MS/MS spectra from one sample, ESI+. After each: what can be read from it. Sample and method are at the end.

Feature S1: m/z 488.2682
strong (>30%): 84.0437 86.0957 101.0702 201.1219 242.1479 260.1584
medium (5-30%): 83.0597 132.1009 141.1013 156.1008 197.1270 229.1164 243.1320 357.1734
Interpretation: Fragment formulas: 201.1219 C9H17N2O3+, 86.0957 C5H12N+, 84.0437 C4H6NO+. Likely formula C21H37N5O8 ([M+H]+, ion C21H38N5O8+). Confidence 0.97. It comes off at 251 s.

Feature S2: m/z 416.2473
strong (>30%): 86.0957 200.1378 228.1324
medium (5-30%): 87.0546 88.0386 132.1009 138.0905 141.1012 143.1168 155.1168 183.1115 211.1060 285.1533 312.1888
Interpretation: Peaks explained: 200.1378 C9H18N3O2+, 86.0957 C5H12N+. Likely formula C18H33N5O6 ([M+H]+, ion C18H34N5O6+). Likely class: Polypeptides. Confidence 0.99. It comes off at 249 s.

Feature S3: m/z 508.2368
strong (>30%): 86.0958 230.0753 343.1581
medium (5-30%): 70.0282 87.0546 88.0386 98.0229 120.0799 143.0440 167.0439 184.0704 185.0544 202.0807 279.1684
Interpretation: Fragment formulas: 343.1581 C14H23N4O6+, 230.0753 C8H12N3O5+, 86.0958 C5H12N+. Likely formula C23H33N5O8 ([M+H]+, ion C23H34N5O8+). Likely class: Polypeptides. Confidence 0.99. It comes off at 250 s.
Candidates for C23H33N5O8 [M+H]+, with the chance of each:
CCC(C)C(NC(=O)C(CC(=O)O)NC(=O)C(N)CC(N)=O)C(=O)NC(Cc1ccccc1)C(=O)O (in silico), p=8%
CC(C)CC(NC(=O)C(CC(=O)O)NC(=O)C(N)CC(N)=O)C(=O)NC(Cc1ccccc1)C(=O)O (in silico), p=4%
none of these, p=88%

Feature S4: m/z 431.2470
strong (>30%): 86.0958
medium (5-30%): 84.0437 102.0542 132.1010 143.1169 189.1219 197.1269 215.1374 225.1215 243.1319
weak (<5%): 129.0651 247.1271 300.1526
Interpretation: Peaks explained: 215.1374 C10H19N2O3+, 189.1219 C8H17N2O3+, 143.1169 C7H15N2O+, 132.1010 C6H14NO2+, 86.0958 C5H12N+, 84.0437 C4H6NO+. Likely formula C19H34N4O7 ([M+H]+, ion C19H35N4O7+). Confidence 0.99. It comes off at 252 s.

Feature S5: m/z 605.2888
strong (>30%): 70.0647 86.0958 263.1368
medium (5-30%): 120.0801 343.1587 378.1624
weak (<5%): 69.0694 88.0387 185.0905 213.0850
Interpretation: Fragments: 263.1368 C14H19N2O3+, 86.0958 C5H12N+, 70.0647 C4H8N+. Likely formula C28H40N6O9 ([M+H]+, ion C28H41N6O9+). Confidence 0.99. It comes off at 252 s.
Candidates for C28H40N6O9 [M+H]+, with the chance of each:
CCC(C)C(N)C(=O)NC(CC(N)=O)C(=O)NC(CC(=O)O)C(=O)N1CCCC1C(=O)NC(Cc1ccccc1)C(=O)O (in silico), p=17%
none of these, p=83%

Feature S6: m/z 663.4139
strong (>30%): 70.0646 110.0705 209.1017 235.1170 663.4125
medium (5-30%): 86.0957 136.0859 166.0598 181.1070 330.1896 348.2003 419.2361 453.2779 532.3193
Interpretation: Likely formula C32H54N8O7 ([M+H]+, ion C32H55N8O7+). Confidence 0.95. It comes off at 251 s.

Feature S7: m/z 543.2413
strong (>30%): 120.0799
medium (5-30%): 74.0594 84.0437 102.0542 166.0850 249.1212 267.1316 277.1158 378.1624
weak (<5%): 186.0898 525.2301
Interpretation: Assigned ions: 267.1316 C13H19N2O4+, 249.1212 C13H17N2O3+, 120.0799 C8H10N+, 74.0594 C3H8NO+. Likely formula C27H34N4O8 ([M+H]+, ion C27H35N4O8+). Confidence 1.00. It comes off at 250 s.
Candidates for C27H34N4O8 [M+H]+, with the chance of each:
CC(O)C(NC(=O)C(CCC(=O)O)NC(=O)C(N)Cc1ccccc1)C(=O)NC(Cc1ccccc1)C(=O)O (in silico), p=20%
none of these, p=80%

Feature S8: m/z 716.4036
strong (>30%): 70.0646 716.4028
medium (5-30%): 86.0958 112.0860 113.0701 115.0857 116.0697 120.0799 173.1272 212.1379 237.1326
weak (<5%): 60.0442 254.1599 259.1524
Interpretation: Peaks explained: 113.0701 C5H9N2O+, 86.0958 C5H12N+, 70.0646 C4H8N+. Likely formula C34H53N9O8 ([M+H]+, ion C34H54N9O8+). Confidence 0.95. It comes off at 252 s.

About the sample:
Organism: Homo sapiens
Mass spectrometer: Q Exactive
Clinical group: cystic fibrosis
Treatment: before Trikafta
Project: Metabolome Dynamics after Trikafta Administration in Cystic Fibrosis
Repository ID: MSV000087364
